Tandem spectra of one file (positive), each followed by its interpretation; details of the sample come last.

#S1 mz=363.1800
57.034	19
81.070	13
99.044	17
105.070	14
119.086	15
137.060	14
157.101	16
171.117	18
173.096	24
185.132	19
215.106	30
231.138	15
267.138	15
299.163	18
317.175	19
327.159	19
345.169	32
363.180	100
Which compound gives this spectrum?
C20H27O6+; most likely C20H26O6 as [M+H]+. No structure assigned. Collision energy 27.5.
Peak formulas, by exact mass: 363.180: C20H27O6+ (precursor) | 345.169: C20H25O5+ | 327.159: C20H23O4+ | 317.175: C19H25O4+ | 267.138: C18H19O2+ | 231.138: C15H19O2+ | 215.106: C14H15O2+ | 185.132: C14H17+ | 173.096: C12H13O+ | 171.117: C13H15+ | 157.101: C12H13+ | 137.060: C8H9O2+ | 119.086: C9H11+ | 105.070: C8H9+ | 99.044: C5H7O2+ | 81.070: C6H9+ | 57.034: C3H5O+

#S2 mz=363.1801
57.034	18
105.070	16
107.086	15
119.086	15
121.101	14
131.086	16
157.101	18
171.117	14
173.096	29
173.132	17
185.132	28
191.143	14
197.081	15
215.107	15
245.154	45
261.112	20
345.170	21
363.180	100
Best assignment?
C20H27O6+; most likely C20H26O6 as [M+H]+. No structure assigned. Collision energy 27.5.
Peak formulas, by exact mass: 363.180: C20H27O6+ (precursor) | 345.170: C20H25O5+ | 261.112: C15H17O4+ | 245.154: C16H21O2+ | 215.107: C14H15O2+ | 197.081: C10H13O4+ | 191.143: C13H19O+ | 185.132: C14H17+ | 173.132: C13H17+ | 173.096: C12H13O+ | 171.117: C13H15+ | 157.101: C12H13+ | 131.086: C10H11+ | 121.101: C9H13+ | 119.086: C9H11+ | 107.086: C8H11+ | 105.070: C8H9+ | 57.034: C3H5O+

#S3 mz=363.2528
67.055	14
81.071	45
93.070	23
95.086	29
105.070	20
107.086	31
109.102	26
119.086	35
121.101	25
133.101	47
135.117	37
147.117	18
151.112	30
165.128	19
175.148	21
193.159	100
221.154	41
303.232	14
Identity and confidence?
Composition C22H35O4+; not identified further. Collision energy 27.5.
Peak formulas, by exact mass: 303.232: C20H31O2+ | 221.154: C14H21O2+ | 193.159: C13H21O+ | 175.148: C13H19+ | 165.128: C11H17O+ | 151.112: C10H15O+ | 147.117: C11H15+ | 135.117: C10H15+ | 133.101: C10H13+ | 121.101: C9H13+ | 119.086: C9H11+ | 109.102: C8H13+ | 107.086: C8H11+ | 105.070: C8H9+ | 95.086: C7H11+ | 93.070: C7H9+ | 81.071: C6H9+ | 67.055: C5H7+

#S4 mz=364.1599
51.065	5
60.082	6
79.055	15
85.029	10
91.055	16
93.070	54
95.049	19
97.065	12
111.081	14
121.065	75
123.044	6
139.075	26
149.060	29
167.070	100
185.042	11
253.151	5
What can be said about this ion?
Composition C15H26NO9+; not identified further. Class: Prenol lipids. Collision energy 27.5.
Peak formulas, by exact mass: 167.070: C9H11O3+ | 149.060: C9H9O2+ | 139.075: C8H11O2+ | 123.044: C7H7O2+ | 121.065: C8H9O+ | 111.081: C7H11O+ | 97.065: C6H9O+ | 95.049: C6H7O+ | 93.070: C7H9+ | 91.055: C7H7+ | 85.029: C4H5O2+ | 79.055: C6H7+

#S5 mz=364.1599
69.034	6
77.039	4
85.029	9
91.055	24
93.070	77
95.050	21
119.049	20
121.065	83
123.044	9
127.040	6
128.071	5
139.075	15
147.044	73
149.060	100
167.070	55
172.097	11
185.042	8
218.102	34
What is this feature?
Composition C15H26NO9+; not identified further. Class: Prenol lipids. Collision energy 27.5.
Peak formulas, by exact mass: 218.102: C9H16NO5+ | 172.097: C8H14NO3+ | 167.070: C9H11O3+ | 149.060: C9H9O2+ | 147.044: C9H7O2+ | 139.075: C8H11O2+ | 127.040: C6H7O3+ | 123.044: C7H7O2+ | 121.065: C8H9O+ | 119.049: C8H7O+ | 95.050: C6H7O+ | 93.070: C7H9+ | 91.055: C7H7+ | 85.029: C4H5O2+ | 77.039: C6H5+ | 69.034: C4H5O+

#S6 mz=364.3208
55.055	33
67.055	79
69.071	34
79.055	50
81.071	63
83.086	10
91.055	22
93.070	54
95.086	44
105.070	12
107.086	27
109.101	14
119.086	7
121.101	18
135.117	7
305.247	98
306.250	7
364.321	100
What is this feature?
C23H42NO2+; most likely C23H42NO2 as [M]+. No structure assigned. Class: Organonitrogen compounds. Collision energy 27.5.
Peak formulas, by exact mass: 364.321: C23H42NO2+ (precursor) | 305.247: C20H33O2+ | 135.117: C10H15+ | 121.101: C9H13+ | 119.086: C9H11+ | 109.101: C8H13+ | 107.086: C8H11+ | 105.070: C8H9+ | 95.086: C7H11+ | 93.070: C7H9+ | 91.055: C7H7+ | 83.086: C6H11+ | 81.071: C6H9+ | 79.055: C6H7+ | 69.071: C5H9+ | 67.055: C5H7+ | 55.055: C4H7+

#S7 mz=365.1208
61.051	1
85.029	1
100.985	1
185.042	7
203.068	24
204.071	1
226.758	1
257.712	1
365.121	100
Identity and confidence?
Composition C16H22NaO8+; not identified further. Collision energy 27.5.
Peak formulas, by exact mass: 365.121: C16H22NaO8+ (precursor) | 203.068: C10H12NaO3+ | 185.042: C6H10NaO5+ | 85.029: C4H5O2+

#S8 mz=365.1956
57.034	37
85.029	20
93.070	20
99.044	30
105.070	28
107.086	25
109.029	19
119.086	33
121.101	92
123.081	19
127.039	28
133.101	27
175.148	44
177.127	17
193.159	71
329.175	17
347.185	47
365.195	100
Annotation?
Composition C20H29O6+; not identified further. Collision energy 27.5.
Peak formulas, by exact mass: 365.195: C20H29O6+ (precursor) | 347.185: C20H27O5+ | 329.175: C20H25O4+ | 193.159: C13H21O+ | 177.127: C12H17O+ | 175.148: C13H19+ | 133.101: C10H13+ | 127.039: C6H7O3+ | 123.081: C8H11O+ | 121.101: C9H13+ | 119.086: C9H11+ | 109.029: C6H5O2+ | 107.086: C8H11+ | 105.070: C8H9+ | 99.044: C5H7O2+ | 93.070: C7H9+ | 85.029: C4H5O2+ | 57.034: C3H5O+

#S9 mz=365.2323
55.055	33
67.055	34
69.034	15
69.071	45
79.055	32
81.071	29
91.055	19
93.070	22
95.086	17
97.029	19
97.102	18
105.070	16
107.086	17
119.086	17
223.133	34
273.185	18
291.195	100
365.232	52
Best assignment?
Composition C21H33O5+; not identified further. Collision energy 27.5.
Peak formulas, by exact mass: 365.232: C21H33O5+ (precursor) | 291.195: C18H27O3+ | 273.185: C18H25O2+ | 223.133: C13H19O3+ | 119.086: C9H11+ | 107.086: C8H11+ | 105.070: C8H9+ | 97.102: C7H13+ | 97.029: C5H5O2+ | 95.086: C7H11+ | 93.070: C7H9+ | 91.055: C7H7+ | 81.071: C6H9+ | 79.055: C6H7+ | 69.071: C5H9+ | 69.034: C4H5O+ | 67.055: C5H7+ | 55.055: C4H7+

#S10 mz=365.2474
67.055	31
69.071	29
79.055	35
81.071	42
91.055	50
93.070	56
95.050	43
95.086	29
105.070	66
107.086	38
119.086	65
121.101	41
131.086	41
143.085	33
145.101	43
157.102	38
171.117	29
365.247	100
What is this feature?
Composition C25H33O2+; not identified further. Collision energy 27.5.
Peak formulas, by exact mass: 365.247: C25H33O2+ (precursor) | 171.117: C13H15+ | 157.102: C12H13+ | 145.101: C11H13+ | 143.085: C11H11+ | 131.086: C10H11+ | 121.101: C9H13+ | 119.086: C9H11+ | 107.086: C8H11+ | 105.070: C8H9+ | 95.086: C7H11+ | 95.050: C6H7O+ | 93.070: C7H9+ | 91.055: C7H7+ | 81.071: C6H9+ | 79.055: C6H7+ | 69.071: C5H9+ | 67.055: C5H7+

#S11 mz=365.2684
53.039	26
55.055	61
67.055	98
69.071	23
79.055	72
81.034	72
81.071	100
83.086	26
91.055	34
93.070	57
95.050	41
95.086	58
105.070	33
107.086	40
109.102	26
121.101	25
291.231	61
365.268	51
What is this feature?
Composition C22H37O4+; not identified further. Collision energy 27.5.
Peak formulas, by exact mass: 365.268: C22H37O4+ (precursor) | 291.231: C19H31O2+ | 121.101: C9H13+ | 109.102: C8H13+ | 107.086: C8H11+ | 105.070: C8H9+ | 95.086: C7H11+ | 95.050: C6H7O+ | 93.070: C7H9+ | 91.055: C7H7+ | 83.086: C6H11+ | 81.071: C6H9+ | 81.034: C5H5O+ | 79.055: C6H7+ | 69.071: C5H9+ | 67.055: C5H7+ | 55.055: C4H7+ | 53.039: C4H5+

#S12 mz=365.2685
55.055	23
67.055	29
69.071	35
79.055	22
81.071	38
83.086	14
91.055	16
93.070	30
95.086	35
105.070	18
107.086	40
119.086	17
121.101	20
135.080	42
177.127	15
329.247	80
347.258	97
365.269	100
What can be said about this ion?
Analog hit: FA 18:2;O3 | [M+H-H2O]+ | delta +54.0470 | +C4H6. 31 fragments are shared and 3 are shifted. That gives C22H37O4+. The link is tentative. Collision energy 27.5.
Peak formulas, by exact mass: 365.269: C22H37O4+ (precursor) | 347.258: C22H35O3+ | 329.247: C22H33O2+ | 177.127: C12H17O+ | 135.080: C9H11O+ | 121.101: C9H13+ | 119.086: C9H11+ | 107.086: C8H11+ | 105.070: C8H9+ | 95.086: C7H11+ | 93.070: C7H9+ | 91.055: C7H7+ | 83.086: C6H11+ | 81.071: C6H9+ | 79.055: C6H7+ | 69.071: C5H9+ | 67.055: C5H7+ | 55.055: C4H7+

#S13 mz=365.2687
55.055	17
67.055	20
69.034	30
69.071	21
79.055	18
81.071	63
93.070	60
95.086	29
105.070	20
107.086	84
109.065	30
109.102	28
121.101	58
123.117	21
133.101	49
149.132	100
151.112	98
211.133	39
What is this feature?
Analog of FA 18:4; mass difference +88.0524, +C4H8O2. (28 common, 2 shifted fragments) That gives C22H36O4 ([M+H]+). The scaffold is a hypothesis. Collision energy 27.5.
Peak formulas, by exact mass: 211.133: C12H19O3+ | 151.112: C10H15O+ | 149.132: C11H17+ | 133.101: C10H13+ | 123.117: C9H15+ | 121.101: C9H13+ | 109.102: C8H13+ | 109.065: C7H9O+ | 107.086: C8H11+ | 105.070: C8H9+ | 95.086: C7H11+ | 93.070: C7H9+ | 81.071: C6H9+ | 79.055: C6H7+ | 69.071: C5H9+ | 67.055: C5H7+ | 55.055: C4H7+

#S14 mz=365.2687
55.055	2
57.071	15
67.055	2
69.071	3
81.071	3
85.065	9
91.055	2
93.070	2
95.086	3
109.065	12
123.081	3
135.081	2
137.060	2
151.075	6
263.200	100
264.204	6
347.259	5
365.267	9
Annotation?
Composition C22H37O4+; not identified further. Collision energy 27.5.
Peak formulas, by exact mass: 365.267: C22H37O4+ (precursor) | 347.259: C22H35O3+ | 263.200: C17H27O2+ | 151.075: C9H11O2+ | 109.065: C7H9O+ | 85.065: C5H9O+ | 57.071: C4H9+

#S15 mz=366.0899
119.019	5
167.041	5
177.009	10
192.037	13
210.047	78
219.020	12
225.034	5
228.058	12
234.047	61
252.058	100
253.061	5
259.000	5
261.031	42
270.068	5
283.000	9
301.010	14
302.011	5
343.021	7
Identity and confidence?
Unknown. Collision energy 27.5.

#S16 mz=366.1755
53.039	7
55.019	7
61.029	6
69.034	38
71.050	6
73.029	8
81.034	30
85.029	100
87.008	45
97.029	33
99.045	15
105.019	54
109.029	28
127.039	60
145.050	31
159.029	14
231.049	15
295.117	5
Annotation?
C15H28NO9+; most likely C15H24O9 as [M+NH4]+. No structure assigned. Collision energy 27.5.
Candidates for C15H24O9 [M+NH4]+, with the chance of each: CCC=CCCOC1OC(COC(=O)CC(=O)O)C(O)C(O)C1O (0.43) | other (0.57)
Peak formulas, by exact mass: 295.117: C15H19O6+ | 159.029: C6H7O5+ | 145.050: C6H9O4+ | 127.039: C6H7O3+ | 109.029: C6H5O2+ | 105.019: C3H5O4+ | 99.045: C5H7O2+ | 97.029: C5H5O2+ | 87.008: C3H3O3+ | 85.029: C4H5O2+ | 81.034: C5H5O+ | 73.029: C3H5O2+ | 71.050: C4H7O+ | 69.034: C4H5O+ | 61.029: C2H5O2+ | 55.019: C3H3O+ | 53.039: C4H5+

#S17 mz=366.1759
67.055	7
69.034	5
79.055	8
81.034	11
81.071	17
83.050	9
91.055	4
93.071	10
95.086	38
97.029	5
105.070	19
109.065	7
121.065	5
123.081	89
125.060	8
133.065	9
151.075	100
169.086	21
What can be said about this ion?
C15H28NO9+; most likely C15H24O9 as [M+NH4]+. No structure assigned. Class: Prenol lipids. Collision energy 27.5.
Candidates for C15H24O9 [M+NH4]+, with the chance of each: Ajugol, CC1(O)CC(O)C2C=COC(OC3OC(CO)C(O)C(O)C3O)C21 (0.24) | CC1=COC(OC2OC(CO)C(O)C(O)C2O)C2C(O)CC(O)C12 (0.09) | CC1CC(O)C2(O)C=COC(OC3OC(CO)C(O)C(O)C3O)C12 (0.06) | OCC1=CCC2(O)CCOC(OC3OC(CO)C(O)C(O)C3O)C12 (0.04) | other (0.57)
Peak formulas, by exact mass: 169.086: C9H13O3+ | 151.075: C9H11O2+ | 133.065: C9H9O+ | 125.060: C7H9O2+ | 123.081: C8H11O+ | 121.065: C8H9O+ | 109.065: C7H9O+ | 105.070: C8H9+ | 97.029: C5H5O2+ | 95.086: C7H11+ | 93.071: C7H9+ | 91.055: C7H7+ | 83.050: C5H7O+ | 81.071: C6H9+ | 81.034: C5H5O+ | 79.055: C6H7+ | 69.034: C4H5O+ | 67.055: C5H7+

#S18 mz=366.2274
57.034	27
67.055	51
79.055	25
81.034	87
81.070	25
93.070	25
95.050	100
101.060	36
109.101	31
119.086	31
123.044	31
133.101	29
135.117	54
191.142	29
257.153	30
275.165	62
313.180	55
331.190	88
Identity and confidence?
C20H32NO5+; most likely C20H28O5 as [M+NH4]+. No structure assigned. Collision energy 27.5.
Peak formulas, by exact mass: 331.190: C20H27O4+ | 313.180: C20H25O3+ | 275.165: C17H23O3+ | 191.142: C13H19O+ | 135.117: C10H15+ | 133.101: C10H13+ | 123.044: C7H7O2+ | 119.086: C9H11+ | 109.101: C8H13+ | 101.060: C5H9O2+ | 95.050: C6H7O+ | 93.070: C7H9+ | 81.070: C6H9+ | 81.034: C5H5O+ | 79.055: C6H7+ | 67.055: C5H7+ | 57.034: C3H5O+

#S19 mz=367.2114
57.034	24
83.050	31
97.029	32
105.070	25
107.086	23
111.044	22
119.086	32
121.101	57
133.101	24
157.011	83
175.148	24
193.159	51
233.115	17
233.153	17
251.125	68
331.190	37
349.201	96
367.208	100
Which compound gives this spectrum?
Composition C20H31O6+; not identified further. Collision energy 27.5.
Peak formulas, by exact mass: 367.208: C20H31O6+ (precursor) | 349.201: C20H29O5+ | 331.190: C20H27O4+ | 193.159: C13H21O+ | 175.148: C13H19+ | 133.101: C10H13+ | 121.101: C9H13+ | 119.086: C9H11+ | 111.044: C6H7O2+ | 107.086: C8H11+ | 105.070: C8H9+ | 97.029: C5H5O2+ | 83.050: C5H7O+ | 57.034: C3H5O+

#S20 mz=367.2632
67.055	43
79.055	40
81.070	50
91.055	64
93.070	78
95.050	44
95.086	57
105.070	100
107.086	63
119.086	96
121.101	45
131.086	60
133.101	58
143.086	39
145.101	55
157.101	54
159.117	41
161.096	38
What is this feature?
Composition C25H35O2+; not identified further. Class: Prenol lipids. Collision energy 27.5.
Candidates, with the chance of each: CC(C=O)=CC=CC=C(C)C=CC=C(C)C=CC1C(C)=CC(O)CC1(C)C as [M+H]+ (0.19) | CC(C=O)=CC=CC=C(C)C=CC=C(C)C=CC1(O)C(C)(C)CCCC1(C)O as [M+H-H2O]+ (0.08) | other (0.73)
Peak formulas, by exact mass: 161.096: C11H13O+ | 159.117: C12H15+ | 157.101: C12H13+ | 145.101: C11H13+ | 143.086: C11H11+ | 133.101: C10H13+ | 131.086: C10H11+ | 121.101: C9H13+ | 119.086: C9H11+ | 107.086: C8H11+ | 105.070: C8H9+ | 95.086: C7H11+ | 95.050: C6H7O+ | 93.070: C7H9+ | 91.055: C7H7+ | 81.070: C6H9+ | 79.055: C6H7+ | 67.055: C5H7+

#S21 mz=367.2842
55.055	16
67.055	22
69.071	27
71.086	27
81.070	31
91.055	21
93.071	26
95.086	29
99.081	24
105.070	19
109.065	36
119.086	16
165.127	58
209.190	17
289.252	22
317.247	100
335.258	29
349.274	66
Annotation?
Composition C22H39O4+; not identified further. Collision energy 27.5.
Peak formulas, by exact mass: 349.274: C22H37O3+ | 335.258: C21H35O3+ | 317.247: C21H33O2+ | 209.190: C14H25O+ | 165.127: C11H17O+ | 119.086: C9H11+ | 109.065: C7H9O+ | 105.070: C8H9+ | 99.081: C6H11O+ | 95.086: C7H11+ | 93.071: C7H9+ | 91.055: C7H7+ | 81.070: C6H9+ | 71.086: C5H11+ | 69.071: C5H9+ | 67.055: C5H7+ | 55.055: C4H7+

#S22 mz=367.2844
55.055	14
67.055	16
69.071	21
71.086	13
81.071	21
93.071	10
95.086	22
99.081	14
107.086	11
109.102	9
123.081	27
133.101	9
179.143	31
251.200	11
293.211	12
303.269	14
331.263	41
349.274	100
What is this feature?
C22H39O4+; most likely C22H38O4 as [M+H]+. No structure assigned. Collision energy 27.5.
Peak formulas, by exact mass: 349.274: C22H37O3+ | 331.263: C22H35O2+ | 303.269: C21H35O+ | 293.211: C18H29O3+ | 251.200: C16H27O2+ | 179.143: C12H19O+ | 133.101: C10H13+ | 123.081: C8H11O+ | 109.102: C8H13+ | 107.086: C8H11+ | 99.081: C6H11O+ | 95.086: C7H11+ | 93.071: C7H9+ | 81.071: C6H9+ | 71.086: C5H11+ | 69.071: C5H9+ | 67.055: C5H7+ | 55.055: C4H7+

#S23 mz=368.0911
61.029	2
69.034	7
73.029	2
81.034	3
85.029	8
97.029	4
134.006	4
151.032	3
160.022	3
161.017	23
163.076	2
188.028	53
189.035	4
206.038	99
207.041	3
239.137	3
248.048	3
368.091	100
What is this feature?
C15H18N3O6S+; most likely C15H17N3O6S as [M+H]+. No structure assigned. Collision energy 27.5.
Candidates for C15H17N3O6S [M+H]+, with the chance of each: OCC1OC(OCc2cccc3sc4nncn4c23)C(O)C(O)C1O (in silico) (0.18) | other (0.82)
Peak formulas, by exact mass: 368.091: C15H18N3O6S+ (precursor) | 206.038: C9H8N3OS+ | 188.028: C9H6N3S+ | 161.017: C8H5N2S+ | 134.006: C7H4NS+ | 85.029: C4H5O2+ | 69.034: C4H5O+

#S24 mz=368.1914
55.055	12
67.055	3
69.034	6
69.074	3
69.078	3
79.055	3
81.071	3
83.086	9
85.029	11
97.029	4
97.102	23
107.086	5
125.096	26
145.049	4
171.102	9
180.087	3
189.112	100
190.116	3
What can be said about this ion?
C15H30NO9+; most likely C15H26O9 as [M+NH4]+. No structure assigned. Collision energy 27.5.
Candidates for C15H26O9 [M+NH4]+, with the chance of each: AzAG, O=C(O)CCCCCCCC(=O)OC1OC(CO)C(O)C(O)C1O (0.18) | other (0.82)
Peak formulas, by exact mass: 189.112: C9H17O4+ | 171.102: C9H15O3+ | 125.096: C8H13O+ | 107.086: C8H11+ | 97.102: C7H13+ | 85.029: C4H5O2+ | 83.086: C6H11+ | 69.034: C4H5O+ | 55.055: C4H7+

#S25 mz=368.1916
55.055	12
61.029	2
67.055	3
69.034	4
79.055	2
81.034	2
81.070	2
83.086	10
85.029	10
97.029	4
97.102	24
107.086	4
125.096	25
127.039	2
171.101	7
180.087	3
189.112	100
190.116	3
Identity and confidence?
C15H30NO9+; most likely C15H26O9 as [M+NH4]+. No structure assigned. Collision energy 27.5.
Candidates for C15H26O9 [M+NH4]+, with the chance of each: AzAG, O=C(O)CCCCCCCC(=O)OC1OC(CO)C(O)C(O)C1O (0.18) | other (0.82)
Peak formulas, by exact mass: 189.112: C9H17O4+ | 171.101: C9H15O3+ | 125.096: C8H13O+ | 107.086: C8H11+ | 97.102: C7H13+ | 97.029: C5H5O2+ | 85.029: C4H5O2+ | 83.086: C6H11+ | 55.055: C4H7+

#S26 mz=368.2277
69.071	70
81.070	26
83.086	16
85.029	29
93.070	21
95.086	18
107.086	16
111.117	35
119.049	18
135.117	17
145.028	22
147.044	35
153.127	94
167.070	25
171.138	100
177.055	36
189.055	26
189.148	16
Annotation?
C16H34NO8+; most likely C16H30O8 as [M+NH4]+. No structure assigned. Collision energy 27.5.
Peak formulas, by exact mass: 189.148: C10H21O3+ | 189.055: C11H9O3+ | 177.055: C10H9O3+ | 171.138: C10H19O2+ | 167.070: C9H11O3+ | 153.127: C10H17O+ | 147.044: C9H7O2+ | 145.028: C9H5O2+ | 135.117: C10H15+ | 119.049: C8H7O+ | 111.117: C8H15+ | 107.086: C8H11+ | 95.086: C7H11+ | 93.070: C7H9+ | 85.029: C4H5O2+ | 83.086: C6H11+ | 81.070: C6H9+ | 69.071: C5H9+

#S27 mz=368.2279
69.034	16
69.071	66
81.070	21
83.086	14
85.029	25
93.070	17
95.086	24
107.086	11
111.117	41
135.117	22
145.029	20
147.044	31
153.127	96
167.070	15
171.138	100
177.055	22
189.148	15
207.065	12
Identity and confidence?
C16H34NO8+; most likely C16H30O8 as [M+NH4]+. No structure assigned. Collision energy 27.5.
Peak formulas, by exact mass: 189.148: C10H21O3+ | 177.055: C10H9O3+ | 171.138: C10H19O2+ | 167.070: C9H11O3+ | 153.127: C10H17O+ | 147.044: C9H7O2+ | 145.029: C9H5O2+ | 135.117: C10H15+ | 111.117: C8H15+ | 107.086: C8H11+ | 95.086: C7H11+ | 93.070: C7H9+ | 85.029: C4H5O2+ | 83.086: C6H11+ | 81.070: C6H9+ | 69.071: C5H9+ | 69.034: C4H5O+

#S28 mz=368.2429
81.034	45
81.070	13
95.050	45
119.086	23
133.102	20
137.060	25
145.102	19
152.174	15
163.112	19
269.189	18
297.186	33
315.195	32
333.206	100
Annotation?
C20H34NO5+; most likely C20H30O5 as [M+NH4]+. No structure assigned. Collision energy 27.5.
Candidates for C20H30O5 [M+NH4]+, with the chance of each: CC1C(=O)C(O)C2C(C)(CO)CCCC2(C)C1(O)CCc1ccoc1 (0.17) | other (0.83)
Peak formulas, by exact mass: 333.206: C20H29O4+ | 297.186: C20H25O2+ | 163.112: C11H15O+ | 145.102: C11H13+ | 137.060: C8H9O2+ | 133.102: C10H13+ | 119.086: C9H11+ | 95.050: C6H7O+ | 81.070: C6H9+ | 81.034: C5H5O+

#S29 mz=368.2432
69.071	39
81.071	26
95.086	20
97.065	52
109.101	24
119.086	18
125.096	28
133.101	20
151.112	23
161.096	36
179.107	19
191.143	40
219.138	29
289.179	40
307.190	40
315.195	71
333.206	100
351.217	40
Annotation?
C20H34NO5+; most likely C20H30O5 as [M+NH4]+. No structure assigned. Collision energy 27.5.
Candidates for C20H30O5 [M+NH4]+, with the chance of each: Chalcolactone, CC1CC(C)C(O)C(C)C(=O)CC(=O)OC(C)C(C)C=CC=CC1=O (0.21) | Kromycin, CCC1OC(=O)C(C)C(=O)C(C)=CC(C)CC(C)C(=O)C=CC1(C)O (0.05) | CC(C)=CC1OC2(C)CC(O)OC13C(C)C1CCC(C)C1(O)C(=O)C23 (0.03) | other (0.71)
Peak formulas, by exact mass: 351.217: C20H31O5+ | 333.206: C20H29O4+ | 315.195: C20H27O3+ | 289.179: C18H25O3+ | 219.138: C14H19O2+ | 191.143: C13H19O+ | 179.107: C11H15O2+ | 161.096: C11H13O+ | 151.112: C10H15O+ | 133.101: C10H13+ | 125.096: C8H13O+ | 119.086: C9H11+ | 109.101: C8H13+ | 97.065: C6H9O+ | 95.086: C7H11+ | 81.071: C6H9+ | 69.071: C5H9+

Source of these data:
Source given for the study: Leonurus japonicus
MS platform: Q Exactive
Project: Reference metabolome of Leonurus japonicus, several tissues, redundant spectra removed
